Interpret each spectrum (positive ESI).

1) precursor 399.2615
187.1080 Th / 999 = C8H15N2O3+, 70.0649 Th / 619 = C4H8N+, 86.0961 Th / 172 = C5H12N+, 185.1651 Th / 75 = C10H21N2O+, 72.0807 Th / 50 = C4H10N+, 111.0438 Th / 31, 141.9028 Th / 30, 71.0853 Th / 29
Annotation: Ion C19H35N4O5+, likely [M+H]+ of C19H34N4O5; structure open. Class: Polypeptides. Confidence 0.99. Observed at 2.5 min.
Possible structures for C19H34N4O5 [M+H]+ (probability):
- 0.06 CC(C)CC(N)C(=O)NC(C(=O)N1CCCC1C(=O)NC(C)C(=O)O)C(C)C (in silico)
- 0.04 CCC(C)C(N)C(=O)NC(C(=O)N1CCCC1C(=O)NC(C)C(=O)O)C(C)C (in silico)
- 0.04 CCC(C)C(NC(=O)C(N)C(C)C)C(=O)N1CCCC1C(=O)NC(C)C(=O)O (in silico)
- 0.86 something else

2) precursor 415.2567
215.1392 Th / 999 = C10H19N2O3+, 70.0649 Th / 677 = C4H8N+, 72.0805 Th / 158 = C4H10N+, 173.1285 Th / 79 = C8H17N2O2+, 128.1068 Th / 76 = C7H14NO+, 116.0704 Th / 47 = C5H10NO2+, 171.1491 Th / 45 = C9H19N2O+, 201.1233 Th / 36, 217.1188 Th / 35, 169.1336 Th / 30, 199.1444 Th / 21, 74.0598 Th / 20, 138.0913 Th / 16, 181.0974 Th / 15, 199.1081 Th / 14, 171.1126 Th / 12
Annotation: Ion C19H35N4O6+, likely [M+H]+ of C19H34N4O6; structure open. Class: Polypeptides. Confidence 0.98. Observed at 2.5 min.
Possible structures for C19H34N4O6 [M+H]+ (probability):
- 0.08 CCC(C)C(NC(=O)C(N)CO)C(=O)N1CCCC1C(=O)NC(C(=O)O)C(C)C (in silico)
- 0.04 CC(C)CC(NC(=O)C(N)CO)C(=O)N1CCCC1C(=O)NC(C(=O)O)C(C)C (in silico)
- 0.88 something else

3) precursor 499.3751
116.1070 Th / 999 = C6H14NO+, 184.1701 Th / 355 = C11H22NO+, 499.3766 Th / 262 = C27H51N2O6+ (precursor), 302.1974 Th / 90 = C15H28NO5+, 399.2860 Th / 85 = C21H39N2O5+, 84.0806 Th / 74 = C5H10N+, 123.1171 Th / 67 = C9H15+, 142.1229 Th / 58 = C8H16NO+, 202.1079 Th / 38, 324.2165 Th / 33, 454.6851 Th / 32, 90.9847 Th / 28, 203.8177 Th / 27
Annotation: Ion C27H51N2O6+, likely [M+H]+ of C27H50N2O6; structure open. Confidence 0.94. Observed at 2.5 min.

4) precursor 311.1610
159.0917 Th / 999 = C10H11N2+, 177.1025 Th / 690 = C10H13N2O+, 311.1612 Th / 687 = C15H23N2O5+ (precursor), 173.1075 Th / 416 = C11H13N2+, 293.1508 Th / 280 = C15H21N2O4+, 203.1184 Th / 188 = C12H15N2O+, 161.1075 Th / 156 = C10H13N2+, 84.0806 Th / 107 = C5H10N+, 69.0333 Th / 80 = C4H5O+, 187.9876 Th / 71, 126.0907 Th / 64 = C7H12NO+, 70.0649 Th / 59 = C4H8N+, 231.9788 Th / 42, 118.0323 Th / 29, 213.9679 Th / 29, 174.1156 Th / 29, 160.1003 Th / 26, 124.1320 Th / 25
Annotation: C15H23N2O5+ fits the precursor and fragments; [M+H]+ of C15H22N2O5. Structure not assigned. Observed at 2.5 min.

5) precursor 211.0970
95.0491 Th / 999 = C6H7O+, 91.0542 Th / 943 = C7H7+, 67.0542 Th / 858 = C5H7+, 79.0541 Th / 834 = C6H7+, 93.0698 Th / 565 = C7H9+, 109.0648 Th / 553 = C7H9O+, 81.0698 Th / 489 = C6H9+, 97.0648 Th / 449 = C6H9O+, 119.0855 Th / 355 = C9H11+, 123.0805 Th / 310 = C8H11O+, 95.0855 Th / 297 = C7H11+, 71.0491 Th / 270 = C4H7O+, 69.0698 Th / 267 = C5H9+, 55.0178 Th / 267 = C3H3O+, 105.0699 Th / 241 = C8H9+, 85.0396 Th / 239, 121.0649 Th / 233 = C8H9O+, 211.0970 Th / 219 = C11H15O4+ (precursor), 135.0805 Th / 204 = C9H11O+, 107.0855 Th / 200 = C8H11+, 147.0805 Th / 190 = C10H11O+, 55.0542 Th / 183 = C4H7+, 69.0334 Th / 171 = C4H5O+, 143.0340 Th / 169 = C6H7O4+, 107.0490 Th / 164 = C7H7O+, 99.0440 Th / 153 = C5H7O2+, 117.0700 Th / 150 = C9H9+, 113.0597 Th / 150 = C6H9O2+, 97.0283 Th / 146 = C5H5O2+, 53.0385 Th / 144 = C4H5+, 57.0334 Th / 133 = C3H5O+, 109.1013 Th / 130 = C8H13+, 165.0913 Th / 112 = C10H13O2+, 137.0963 Th / 111 = C9H13O+, 113.1073 Th / 110, 123.0441 Th / 108 = C7H7O2+
Annotation: The ion is C11H15O4+. Confidence 1.00. Observed at 2.5 min.

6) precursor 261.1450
102.0915 Th / 999 = C5H12NO+, 84.0808 Th / 716 = C5H10N+, 144.1024 Th / 206 = C7H14NO2+, 201.1243 Th / 192 = C9H17N2O3+, 100.0395 Th / 160 = C4H6NO2+, 69.0699 Th / 103 = C5H9+, 85.0887 Th / 67, 219.1352 Th / 47, 165.1029 Th / 46 = C9H13N2O+, 154.0868 Th / 45 = C8H12NO2+, 76.0394 Th / 44 = C2H6NO2+, 56.0495 Th / 40 = C3H6N+, 86.0965 Th / 40, 119.1182 Th / 36, 84.0445 Th / 35, 101.0235 Th / 35, 243.1354 Th / 29, 138.0917 Th / 29, 70.0652 Th / 29, 137.1077 Th / 28, 67.0543 Th / 27, 161.1291 Th / 25, 88.0394 Th / 25, 112.0395 Th / 23, 72.0444 Th / 14, 122.0967 Th / 13, 73.0284 Th / 13, 82.0652 Th / 13, 140.0711 Th / 12, 55.0543 Th / 12, 168.1024 Th / 12, 55.0179 Th / 10
Annotation: Ion C11H21N2O5+, likely [M+H]+ of C11H20N2O5; structure open. Class: Fatty Acyls. Confidence 1.00. Observed at 2.5 min.
Possible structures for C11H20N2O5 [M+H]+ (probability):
- 0.23 CC(=O)N(O)CCCCCNC(=O)CCC(=O)O (in silico)
- 0.77 something else

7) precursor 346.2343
86.0963 Th / 999 = C5H12N+, 199.1810 Th / 207 = C11H23N2O+, 72.0807 Th / 102 = C4H10N+, 242.0359 Th / 92, 260.0464 Th / 62, 69.0698 Th / 58 = C5H9+, 286.0623 Th / 54, 185.9732 Th / 47, 70.0651 Th / 36, 272.0466 Th / 31, 84.0808 Th / 30, 215.1401 Th / 28, 102.0916 Th / 25, 84.0446 Th / 22, 184.9654 Th / 22, 145.0793 Th / 20, 212.9971 Th / 19, 233.1507 Th / 18, 224.0256 Th / 18, 256.0504 Th / 17, 129.1017 Th / 17, 173.0744 Th / 15, 227.1754 Th / 14, 211.1469 Th / 14, 229.1572 Th / 14, 238.0056 Th / 13, 256.0128 Th / 13, 201.1228 Th / 13, 264.7659 Th / 12, 253.0724 Th / 12, 73.0843 Th / 11, 74.0599 Th / 11, 116.0707 Th / 11, 83.9123 Th / 11, 156.0935 Th / 10
Annotation: Ion C16H32N3O5+, likely [M+H]+ of C16H31N3O5; structure open. Class: Polypeptides. Confidence 0.94. Observed at 2.5 min.

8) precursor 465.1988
136.0757 Th / 999 = C8H10NO+, 116.0705 Th / 235 = C5H10NO2+, 279.1352 Th / 104 = C14H19N2O4+, 159.0766 Th / 99 = C6H11N2O3+, 187.0716 Th / 50 = C7H11N2O4+, 70.0650 Th / 50 = C4H8N+, 305.1145 Th / 48 = C15H17N2O5+, 350.1358 Th / 19, 201.1238 Th / 15, 192.0660 Th / 15, 243.1347 Th / 14, 119.0491 Th / 14, 142.0500 Th / 11, 141.0657 Th / 11, 322.1402 Th / 10, 91.0542 Th / 10
Annotation: Ion C21H29N4O8+, likely [M+H]+ of C21H28N4O8; structure open. Confidence 0.98. Observed at 2.6 min.

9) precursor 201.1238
86.0964 Th / 999 = C5H12N+, 60.0443 Th / 800 = C2H6NO+, 72.0443 Th / 179 = C3H6NO+, 128.1071 Th / 114 = C7H14NO+, 100.0394 Th / 110 = C4H6NO2+, 84.0807 Th / 105 = C5H10N+, 114.0914 Th / 102 = C6H12NO+, 87.0552 Th / 100 = C3H7N2O+, 173.1290 Th / 100 = C8H17N2O2+, 141.1024 Th / 88 = C7H13N2O+, 126.0915 Th / 87 = C7H12NO+, 84.0444 Th / 83 = C4H6NO+, 85.0396 Th / 69 = C3H5N2O+, 201.1241 Th / 55 = C9H17N2O3+ (precursor), 70.0287 Th / 40 = C3H4NO+, 156.1022 Th / 36, 155.1181 Th / 35, 138.0916 Th / 34, 69.0698 Th / 32, 110.0965 Th / 29, 56.0495 Th / 29, 57.0698 Th / 25, 72.0807 Th / 24, 55.0178 Th / 23, 67.0542 Th / 22, 58.0287 Th / 21, 99.0553 Th / 20, 113.1073 Th / 19, 183.1132 Th / 18, 102.0914 Th / 17, 102.0549 Th / 17, 153.1025 Th / 17, 55.0542 Th / 15, 81.0698 Th / 15, 127.1231 Th / 13, 54.0338 Th / 13
Annotation: The ion is C9H17N2O3+. Class: Carboxylic acids and derivatives. May be an in-source fragment. Confidence 1.00. Possibly an in-source product of scan 6. Observed at 2.6 min.

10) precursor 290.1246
138.0551 Th / 999 = C7H8NO2+, 126.0550 Th / 215 = C6H8NO2+, 144.0657 Th / 186 = C6H10NO3+, 96.0443 Th / 133 = C5H6NO+, 84.0443 Th / 128 = C4H6NO+, 98.0600 Th / 100 = C5H8NO+, 109.0284 Th / 52 = C6H5O2+, 97.0283 Th / 39, 70.0650 Th / 28, 69.0334 Th / 27, 81.0334 Th / 26, 168.0661 Th / 25, 186.0765 Th / 22, 60.0443 Th / 20, 127.0389 Th / 19, 68.0493 Th / 11
Annotation: The ion is C12H20NO7+. Class: Organooxygen compounds. Confidence 1.00. Observed at 2.6 min.
Possible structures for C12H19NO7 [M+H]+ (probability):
- 0.09 C=C(C)C(=O)OC1OC(CO)C(O)C(O)C1NC(C)=O
- 0.04 CC(=O)N(C(=O)C1CC1)C1C(O)OC(CO)C(O)C1O (in silico)
- 0.03 C=C(C)C(=O)OCC1OC(O)C(NC(C)=O)C(O)C1O
- 0.84 something else

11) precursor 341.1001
176.0568 Th / 999 = C7H6N5O+, 120.0442 Th / 630 = C7H6NO+, 313.1057 Th / 410 = C14H13N6O3+, 295.0951 Th / 350 = C14H11N6O2+, 108.0554 Th / 184 = C5H6N3+, 194.0674 Th / 118 = C7H8N5O2+, 227.0119 Th / 104, 209.0009 Th / 97, 196.1447 Th / 89, 267.0994 Th / 81 = C13H11N6O+, 341.1007 Th / 73 = C15H13N6O4+ (precursor), 106.0398 Th / 69 = C5H4N3+, 166.0724 Th / 69 = C6H8N5O+, 269.1158 Th / 65 = C13H13N6O+, 86.0960 Th / 60, 84.0805 Th / 53, 230.9833 Th / 49, 177.0650 Th / 47, 143.9742 Th / 37, 224.0623 Th / 35, 252.0072 Th / 32, 124.0500 Th / 32, 70.0650 Th / 32, 313.1427 Th / 30, 140.9872 Th / 29, 156.9826 Th / 28, 325.0495 Th / 27, 118.0322 Th / 26, 148.0615 Th / 26, 85.0521 Th / 25, 152.0571 Th / 23, 318.0773 Th / 23, 253.0636 Th / 23, 168.9689 Th / 22, 121.0513 Th / 21, 81.0447 Th / 21
Annotation: Ion C15H13N6O4+, likely [M+H]+ of C15H12N6O4; structure open. Confidence 0.99. Observed at 2.6 min.
Possible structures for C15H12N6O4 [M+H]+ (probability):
- 0.15 Nc1nc2ncc(CNc3ccc(C(=O)C(=O)O)cc3)nc2c(=O)[nH]1
- 0.15 Nc1nc2ncc(CN(C=O)c3ccc(C(=O)O)cc3)nc2c(=O)[nH]1
- 0.70 something else

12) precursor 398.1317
266.0887 Th / 999 = C10H12N5O4+, 188.0566 Th / 243 = C8H6N5O+, 136.0616 Th / 135 = C5H6N5+, 220.0832 Th / 101 = C9H10N5O2+, 234.0627 Th / 79 = C9H8N5O3+, 192.0514 Th / 51 = C7H6N5O2+, 70.0649 Th / 26, 398.1313 Th / 21 = C15H20N5O8+ (precursor), 225.1228 Th / 13, 293.9082 Th / 10
Annotation: Ion C15H20N5O8+, likely [M+H]+ of C15H19N5O8; structure open. Class: Purine nucleosides. Confidence 0.96. Observed at 2.6 min.
Possible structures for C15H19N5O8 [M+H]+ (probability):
- 0.16 COC(=O)C(CC(=O)O)Nc1ncnc2c1ncn2C1OC(CO)C(O)C1O (in silico)
- 0.06 COC(=O)CC(Nc1ncnc2c1ncn2C1OC(CO)C(O)C1O)C(=O)O (in silico)
- 0.78 something else

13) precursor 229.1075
81.0698 Th / 999 = C6H9+, 85.0648 Th / 955 = C5H9O+, 153.0546 Th / 839 = C8H9O3+, 109.0648 Th / 397 = C7H9O+, 79.0542 Th / 360 = C6H7+, 95.0491 Th / 212 = C6H7O+, 71.0491 Th / 190 = C4H7O+, 55.0179 Th / 158 = C3H3O+, 97.0648 Th / 125 = C6H9O+, 67.0542 Th / 117 = C5H7+, 113.0597 Th / 112 = C6H9O2+, 229.1072 Th / 91 = C11H17O5+ (precursor), 91.0542 Th / 84 = C7H7+, 70.0651 Th / 78, 211.0966 Th / 76 = C11H15O4+, 141.0547 Th / 64 = C7H9O3+, 93.0699 Th / 61 = C7H9+, 99.0441 Th / 54 = C5H7O2+, 105.0699 Th / 51 = C8H9+, 53.0387 Th / 50 = C4H5+, 130.0863 Th / 45, 123.0805 Th / 43 = C8H11O+, 143.0340 Th / 40 = C6H7O4+, 72.0808 Th / 36, 55.0543 Th / 35, 83.0491 Th / 35, 119.0856 Th / 32, 95.0855 Th / 29, 193.0861 Th / 27, 151.0754 Th / 26, 81.0335 Th / 26, 57.0335 Th / 26, 69.0699 Th / 26, 107.0491 Th / 26, 107.0854 Th / 26, 149.0961 Th / 26
Annotation: Ion C11H17O5+, likely [M+H]+ of C11H16O5; structure open. Confidence 0.97. Observed at 2.6 min.

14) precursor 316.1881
70.0650 Th / 999 = C4H8N+, 216.1234 Th / 938 = C10H18NO4+, 159.0653 Th / 398 = C7H11O4+, 86.0963 Th / 320 = C5H12N+, 157.0972 Th / 284 = C7H13N2O2+, 176.0919 Th / 251 = C7H14NO4+, 229.1551 Th / 192 = C11H21N2O3+, 102.0913 Th / 172 = C5H12NO+, 85.0647 Th / 161 = C5H9O+, 84.0807 Th / 160 = C5H10N+, 115.0389 Th / 152 = C5H7O3+, 116.1069 Th / 144 = C6H14NO+, 99.0440 Th / 140 = C5H7O2+, 123.1168 Th / 132 = C9H15+, 60.0443 Th / 91 = C2H6NO+, 81.0698 Th / 73 = C6H9+, 185.0923 Th / 55 = C8H13N2O3+, 144.0656 Th / 42 = C6H10NO3+, 126.0548 Th / 38, 199.1808 Th / 33, 67.0541 Th / 31, 87.0439 Th / 25, 69.0698 Th / 24, 83.0853 Th / 23, 59.0491 Th / 22, 184.1700 Th / 19, 128.1069 Th / 18, 132.1022 Th / 18, 62.0600 Th / 14, 98.0966 Th / 12, 76.0756 Th / 11, 158.0810 Th / 11
Annotation: Ion C14H26N3O5+, likely [M+H]+ of C14H25N3O5; structure open. Confidence 0.97. Observed at 2.7 min.
Possible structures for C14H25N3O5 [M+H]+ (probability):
- 0.07 Ser-Pro-Ile, CCC(C)C(NC(=O)C1CCCN1C(=O)C(N)CO)C(=O)O
- 0.05 Ser-Pro-Leu, CC(C)CC(NC(=O)C1CCCN1C(=O)C(N)CO)C(=O)O
- 0.88 something else

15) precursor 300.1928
70.0649 Th / 999 = C4H8N+, 229.1552 Th / 171 = C11H21N2O3+, 141.1021 Th / 143 = C7H13N2O+, 86.0962 Th / 53 = C5H12N+, 169.0972 Th / 32, 89.0594 Th / 21, 84.0806 Th / 11, 129.1021 Th / 11, 98.0598 Th / 10
Annotation: Ion C14H26N3O4+, likely [M+H]+ of C14H25N3O4; structure open. Confidence 0.98. Observed at 2.7 min.
Possible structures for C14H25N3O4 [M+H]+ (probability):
- 0.48 Ala-Pro-Ile, CCC(C)C(NC(=O)C1CCCN1C(=O)C(C)N)C(=O)O
- 0.12 Ala-Pro-Leu, CC(C)CC(NC(=O)C1CCCN1C(=O)C(C)N)C(=O)O
- 0.40 something else

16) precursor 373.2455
129.1031 Th / 999 = C6H13N2O+, 86.0969 Th / 940 = C5H12N+, 84.0812 Th / 924 = C5H10N+, 199.1825 Th / 278, 197.1666 Th / 180, 242.1882 Th / 76, 69.0701 Th / 70 = C5H9+, 147.0774 Th / 65 = C5H11N2O3+, 70.0654 Th / 57 = C4H8N+, 227.1770 Th / 51, 102.0919 Th / 49 = C5H12NO+, 101.1072 Th / 44 = C5H13N2+, 144.1038 Th / 43, 64.8953 Th / 34
Annotation: Ion C17H33N4O5+, likely [M+H]+ of C17H32N4O5; structure open. Confidence 0.98. Observed at 2.7 min.

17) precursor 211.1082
85.0401 Th / 999 = C3H5N2O+, 113.1080 Th / 510 = C6H13N2+, 141.1033 Th / 460 = C7H13N2O+, 113.0353 Th / 173 = C4H5N2O2+, 96.0814 Th / 141 = C6H10N+, 86.0969 Th / 124 = C5H12N+, 69.0702 Th / 105 = C5H9+, 84.0812 Th / 86 = C5H10N+, 73.0400 Th / 85 = C2H5N2O+, 169.0988 Th / 46, 57.0702 Th / 44 = C4H9+, 124.0766 Th / 34, 211.1097 Th / 31 = C10H15N2O3+ (precursor), 70.0656 Th / 24, 57.0451 Th / 24, 98.0970 Th / 21, 67.0546 Th / 19, 81.0702 Th / 15, 71.0608 Th / 13
Annotation: The ion is C10H15N2O3+. Class: Carboxylic acids and derivatives. Confidence 0.94. Observed at 2.7 min.
Possible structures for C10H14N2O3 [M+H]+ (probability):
- 0.16 1-acetyl-3-(2-methylpropylidene)piperazine-2,5-dione, CC(=O)N1CC(=O)NC(=CC(C)C)C1=O
- 0.84 something else

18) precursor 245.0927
91.0541 Th / 999 = C7H7+, 130.0652 Th / 318 = C9H8N+, 175.0869 Th / 170 = C10H11N2O+, 86.0962 Th / 107, 157.0761 Th / 101 = C10H9N2+, 203.0819 Th / 95 = C11H11N2O2+, 158.0603 Th / 72 = C10H8NO+, 120.0808 Th / 53 = C8H10N+, 147.0918 Th / 48 = C9H11N2+, 70.0651 Th / 47 = C4H8N+, 84.0806 Th / 35, 56.0495 Th / 20, 186.1157 Th / 17, 69.0697 Th / 16, 83.0492 Th / 14, 181.0973 Th / 14, 103.0539 Th / 13, 158.0834 Th / 12, 144.0815 Th / 12, 55.0542 Th / 12, 72.0804 Th / 12, 81.0700 Th / 12, 74.0599 Th / 12, 67.0545 Th / 11, 242.9272 Th / 10
Annotation: Ion C13H13N2O3+, likely [M+H]+ of C13H12N2O3; structure open. Confidence 0.74. Observed at 2.7 min.
Possible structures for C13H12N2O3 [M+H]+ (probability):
- 0.48 1-acetyl-3-benzylidenepiperazine-2,5-dione, CC(=O)N1CC(=O)NC(=Cc2ccccc2)C1=O
- 0.52 something else

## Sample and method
Source: Streptomyces coelicolor
Instrument: Orbitrap ID-X
Preparation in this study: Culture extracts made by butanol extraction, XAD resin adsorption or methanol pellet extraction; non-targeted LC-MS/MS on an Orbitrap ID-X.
Extract: butanol
Method: Orbitrap ID-X LC-MS/MS
Dataset: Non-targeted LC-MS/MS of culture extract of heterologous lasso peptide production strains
